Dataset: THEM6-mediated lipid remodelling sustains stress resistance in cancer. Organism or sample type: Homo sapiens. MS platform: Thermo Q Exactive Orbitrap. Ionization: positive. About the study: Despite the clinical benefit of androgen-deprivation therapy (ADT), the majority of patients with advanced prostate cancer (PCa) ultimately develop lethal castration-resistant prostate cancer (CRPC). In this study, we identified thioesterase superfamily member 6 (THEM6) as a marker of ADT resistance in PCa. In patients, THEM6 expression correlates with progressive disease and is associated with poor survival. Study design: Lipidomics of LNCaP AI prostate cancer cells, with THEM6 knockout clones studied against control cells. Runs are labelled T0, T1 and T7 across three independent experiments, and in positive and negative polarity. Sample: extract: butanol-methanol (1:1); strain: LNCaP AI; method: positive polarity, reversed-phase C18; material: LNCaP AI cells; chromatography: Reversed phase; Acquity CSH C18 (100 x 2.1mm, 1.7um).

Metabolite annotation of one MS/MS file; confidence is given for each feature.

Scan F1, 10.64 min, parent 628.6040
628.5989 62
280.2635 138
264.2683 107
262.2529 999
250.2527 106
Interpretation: Composition C42H78NO2+; not identified further. Confidence 1.00.
Fragment ions: m/z 628.5989 precursor; m/z 280.2635 C18H34NO+; m/z 264.2683 C18H34N+; m/z 262.2529 C18H32N+; m/z 250.2527 C17H32N+

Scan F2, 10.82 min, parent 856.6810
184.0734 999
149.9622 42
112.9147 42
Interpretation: Likely formula C49H94NO8P ([M+H]+, ion C49H95NO8P+). Confidence 0.92.
Fragment ions: m/z 184.0734 C5H15NO4P+

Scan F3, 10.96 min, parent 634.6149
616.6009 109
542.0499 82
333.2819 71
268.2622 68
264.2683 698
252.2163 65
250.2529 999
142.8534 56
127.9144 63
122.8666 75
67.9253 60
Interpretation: Likely formula C41H79NO3 ([M+H]+, ion C41H80NO3+). Confidence 0.95.
Fragment ions: m/z 616.6009 C41H78NO2+ loss of H2O; m/z 264.2683 C18H34N+; m/z 250.2529 C17H32N+

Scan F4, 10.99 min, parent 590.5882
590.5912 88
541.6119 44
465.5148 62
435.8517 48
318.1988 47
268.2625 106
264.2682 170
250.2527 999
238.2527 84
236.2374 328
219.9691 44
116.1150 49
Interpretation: Composition C39H76NO2+; not identified further. Confidence 1.00.
Fragment ions: m/z 590.5912 precursor; m/z 268.2625 C17H34NO+; m/z 264.2682 C18H34N+; m/z 250.2527 C17H32N+; m/z 238.2527 C16H32N+; m/z 236.2374 C16H30N+

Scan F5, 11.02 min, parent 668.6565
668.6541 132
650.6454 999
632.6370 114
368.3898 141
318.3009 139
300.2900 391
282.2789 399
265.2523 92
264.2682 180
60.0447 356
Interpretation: Composition C42H86NO4+; not identified further. Class: Sphingolipids. Confidence 1.00.
Fragment ions: m/z 668.6541 precursor; m/z 650.6454 C42H84NO3+ loss of H2O; m/z 632.6370 C42H82NO2+ loss of 2 H2O; m/z 368.3898 C24H50NO+; m/z 318.3009 C18H40NO3+; m/z 300.2900 C18H38NO2+; m/z 282.2789 C18H36NO+; m/z 265.2523 C18H33O+; m/z 264.2682 C18H34N+; m/z 60.0447 C2H6NO+

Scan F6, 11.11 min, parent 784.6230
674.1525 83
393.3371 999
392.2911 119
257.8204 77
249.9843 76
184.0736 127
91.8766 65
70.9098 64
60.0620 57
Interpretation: Composition C45H87NO7P+; not identified further. Confidence 1.00.
Fragment ions: m/z 393.3371 C25H45O3+; m/z 392.2911 C20H43NO4P+; m/z 184.0736 C5H15NO4P+

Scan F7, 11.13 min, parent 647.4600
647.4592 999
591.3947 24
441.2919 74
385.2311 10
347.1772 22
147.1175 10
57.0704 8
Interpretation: Likely formula C42H63O3P ([M+H]+, ion C42H64O3P+). Class: Benzene and substituted derivatives. Confidence 0.96.
Ranked candidates for C42H63O3P [M+H]+: Irgafos 168, CC(C)(C)c1ccc(OP(Oc2ccc(C(C)(C)C)cc2C(C)(C)C)Oc2ccc(C(C)(C)C)cc2C(C)(C)C)c(C(C)(C)C)c1 (44%); tris(3,5-ditert-butylphenyl) phosphite, CC(C)(C)c1cc(OP(Oc2cc(C(C)(C)C)cc(C(C)(C)C)c2)Oc2cc(C(C)(C)C)cc(C(C)(C)C)c2)cc(C(C)(C)C)c1 (3%); none of these (53%)
Fragment ions: m/z 647.4592 precursor; m/z 591.3947 C38H56O3P+ loss of C4H8; m/z 347.1772 C20H28O3P+; m/z 147.1175 C11H15+; m/z 57.0704 C4H9+

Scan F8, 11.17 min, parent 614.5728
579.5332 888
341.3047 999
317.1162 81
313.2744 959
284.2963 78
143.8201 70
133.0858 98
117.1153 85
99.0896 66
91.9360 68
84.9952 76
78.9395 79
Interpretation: Head-group and chain ions give diacylglycerol: DG 16:0_18:0, C37H72O5, [M+NH4]+. The spectrum gives chain length, not branching or attachment site.
Fragment ions: m/z 579.5332 C37H71O4+ loss of H2O + NH3; m/z 341.3047 C21H41O3+; m/z 313.2744 C19H37O3+; m/z 284.2963 C18H38NO+

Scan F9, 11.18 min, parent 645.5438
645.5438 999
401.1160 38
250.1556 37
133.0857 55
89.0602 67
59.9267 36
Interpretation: Best ion formula, uncertain: C39H74NaO5+.
Fragment ions: m/z 645.5438 precursor; m/z 250.1556 C15H22O3+•

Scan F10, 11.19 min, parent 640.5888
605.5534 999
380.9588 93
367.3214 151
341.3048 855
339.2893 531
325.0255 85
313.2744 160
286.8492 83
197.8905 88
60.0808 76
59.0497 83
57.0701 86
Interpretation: DG 18:0_18:1, C39H74O5, [M+NH4]+; diacylglycerol by its class-specific fragments.
Fragment ions: m/z 605.5534 C39H73O4+ loss of H2O + NH3; m/z 367.3214 C23H43O3+; m/z 341.3048 C21H41O3+; m/z 339.2893 C21H39O3+; m/z 313.2744 C19H37O3+; m/z 59.0497 C3H7O+; m/z 57.0701 C4H9+

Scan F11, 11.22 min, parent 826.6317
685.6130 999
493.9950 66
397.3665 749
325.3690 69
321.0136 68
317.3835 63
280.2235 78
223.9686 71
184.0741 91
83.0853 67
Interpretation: Composition C47H89NO8P+; not identified further. Class: Glycerophospholipids. Confidence 0.99.
Fragment ions: m/z 685.6130 C45H81O4+; m/z 397.3665 C25H49O3+; m/z 184.0741 C5H15NO4P+; m/z 83.0853 C6H11+

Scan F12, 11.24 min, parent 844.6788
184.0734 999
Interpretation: Likely formula C48H94NO8P ([M+H]+, ion C48H95NO8P+). Class: Glycerophospholipids. Confidence 0.94.
Fragment ions: m/z 184.0734 C5H15NO4P+

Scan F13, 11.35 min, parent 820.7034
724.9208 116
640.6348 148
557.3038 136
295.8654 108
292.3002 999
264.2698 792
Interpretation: Likely formula C50H95NO8 ([M+H-H2O]+, ion C50H94NO7+). Confidence 0.92.
Fragment ions: m/z 292.3002 C20H38N+; m/z 264.2698 C18H34N+

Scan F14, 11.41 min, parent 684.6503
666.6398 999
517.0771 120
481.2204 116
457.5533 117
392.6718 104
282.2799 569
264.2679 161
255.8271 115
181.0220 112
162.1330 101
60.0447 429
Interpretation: Likely formula C42H85NO5 ([M+H]+, ion C42H86NO5+). Class: Sphingolipids. Confidence 0.95.
Fragment ions: m/z 666.6398 C42H84NO4+ loss of H2O; m/z 282.2799 C18H36NO+; m/z 264.2679 C18H34N+; m/z 60.0447 C2H6NO+

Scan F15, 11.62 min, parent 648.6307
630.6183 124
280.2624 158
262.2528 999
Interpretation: Likely formula C42H81NO3 ([M+H]+, ion C42H82NO3+). Confidence 0.98.
Fragment ions: m/z 630.6183 C42H80NO2+ loss of H2O; m/z 280.2624 C18H34NO+; m/z 262.2528 C18H32N+

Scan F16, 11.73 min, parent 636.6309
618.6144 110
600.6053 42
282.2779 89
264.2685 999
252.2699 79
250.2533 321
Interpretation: ceramide; Cer 41:1;O2; C41H81NO3; [M+H]+.
Fragment ions: m/z 264.2685 C18H34N+; m/z 252.2699 C17H34N+; m/z 250.2533 C17H32N+

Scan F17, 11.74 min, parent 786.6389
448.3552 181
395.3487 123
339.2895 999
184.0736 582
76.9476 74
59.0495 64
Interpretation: Composition C45H89NO7P+; not identified further. Confidence 1.00.
Fragment ions: m/z 448.3552 C24H51NO4P+; m/z 339.2895 C21H39O3+; m/z 184.0736 C5H15NO4P+; m/z 59.0495 C3H7O+

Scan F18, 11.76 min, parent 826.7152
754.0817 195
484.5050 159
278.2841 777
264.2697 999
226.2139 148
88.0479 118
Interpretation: HexCer 43:1;O2, C49H95NO8, [M+H]+; hexosylceramide by its class-specific fragments.
Fragment ions: m/z 278.2841 C19H36N+; m/z 264.2697 C18H34N+

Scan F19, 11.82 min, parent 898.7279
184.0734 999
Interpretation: [M+H]+ of PC 44:2, C52H100NO8P (rule-based lipid annotation).
Fragment ions: m/z 184.0734 C5H15NO4P+

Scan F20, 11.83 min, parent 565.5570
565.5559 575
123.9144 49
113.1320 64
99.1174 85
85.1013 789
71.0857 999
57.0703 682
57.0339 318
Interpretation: Best ion formula, uncertain: C37H73O3+. Another ion of the same compound would help confirm this. Confidence 0.86.
Fragment ions: m/z 565.5559 precursor; m/z 113.1320 C8H17+; m/z 99.1174 C7H15+; m/z 85.1013 C6H13+; m/z 71.0857 C5H11+; m/z 57.0703 C4H9+; m/z 57.0339 C3H5O+

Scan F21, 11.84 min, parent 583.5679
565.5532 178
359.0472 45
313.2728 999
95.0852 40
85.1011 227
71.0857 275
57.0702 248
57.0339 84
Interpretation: Composition C37H75O4+; not identified further. Confidence 1.00.
Fragment ions: m/z 565.5532 C37H73O3+ loss of H2O; m/z 313.2728 C19H37O3+; m/z 95.0852 C7H11+; m/z 85.1011 C6H13+; m/z 71.0857 C5H11+; m/z 57.0702 C4H9+; m/z 57.0339 C3H5O+

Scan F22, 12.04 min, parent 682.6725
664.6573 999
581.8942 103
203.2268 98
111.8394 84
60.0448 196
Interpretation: No confident match or formula.

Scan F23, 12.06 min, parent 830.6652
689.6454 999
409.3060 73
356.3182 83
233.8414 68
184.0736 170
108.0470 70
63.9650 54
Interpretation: Composition C47H93NO8P+; not identified further. Class: Glycerophospholipids. Confidence 0.95.
Fragment ions: m/z 689.6454 C45H85O4+; m/z 184.0736 C5H15NO4P+

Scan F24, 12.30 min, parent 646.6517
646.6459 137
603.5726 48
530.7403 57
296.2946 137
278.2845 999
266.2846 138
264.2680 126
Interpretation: Likely formula C43H85NO3 ([M+H-H2O]+, ion C43H84NO2+). Confidence 0.97.
Fragment ions: m/z 646.6459 precursor; m/z 296.2946 C19H38NO+; m/z 278.2845 C19H36N+; m/z 266.2846 C18H36N+; m/z 264.2680 C18H34N+

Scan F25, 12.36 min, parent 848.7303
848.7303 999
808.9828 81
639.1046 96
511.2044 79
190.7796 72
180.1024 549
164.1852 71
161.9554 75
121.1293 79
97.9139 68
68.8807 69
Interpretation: No confident match or formula.

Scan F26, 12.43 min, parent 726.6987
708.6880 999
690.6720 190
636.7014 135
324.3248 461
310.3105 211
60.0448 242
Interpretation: [M+H]+ of Cer 45:0;O4, C45H91NO5. Confidence 0.94.
Fragment ions: m/z 708.6880 C45H90NO4+ loss of H2O; m/z 636.7014 C43H90NO+ loss of C2H2O4; m/z 324.3248 C21H42NO+; m/z 310.3105 C20H40NO+; m/z 60.0448 C2H6NO+

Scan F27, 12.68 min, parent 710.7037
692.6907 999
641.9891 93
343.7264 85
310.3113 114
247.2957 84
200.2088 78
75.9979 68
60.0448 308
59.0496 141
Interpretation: [M+H]+ of Cer 45:0;O3, C45H91NO4. Confidence 0.97.
Fragment ions: m/z 692.6907 C45H90NO3+ loss of H2O; m/z 310.3113 C20H40NO+; m/z 60.0448 C2H6NO+; m/z 59.0496 C3H7O+

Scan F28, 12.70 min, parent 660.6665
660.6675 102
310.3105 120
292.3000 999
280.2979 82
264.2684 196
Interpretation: Composition C44H86NO2+; not identified further. Confidence 1.00.
Fragment ions: m/z 660.6675 precursor; m/z 310.3105 C20H40NO+; m/z 292.3000 C20H38N+; m/z 264.2684 C18H34N+

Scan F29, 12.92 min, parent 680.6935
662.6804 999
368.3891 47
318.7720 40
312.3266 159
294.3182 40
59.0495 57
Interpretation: Likely formula C44H89NO3 ([M+H]+, ion C44H90NO3+). Confidence 1.00.
Fragment ions: m/z 662.6804 C44H88NO2+ loss of H2O; m/z 368.3891 C24H50NO+; m/z 312.3266 C20H42NO+; m/z 59.0495 C3H7O+

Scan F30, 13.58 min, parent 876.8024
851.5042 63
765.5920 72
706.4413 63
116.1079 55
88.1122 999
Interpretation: Composition C55H106NO6+; not identified further. Confidence 0.96.
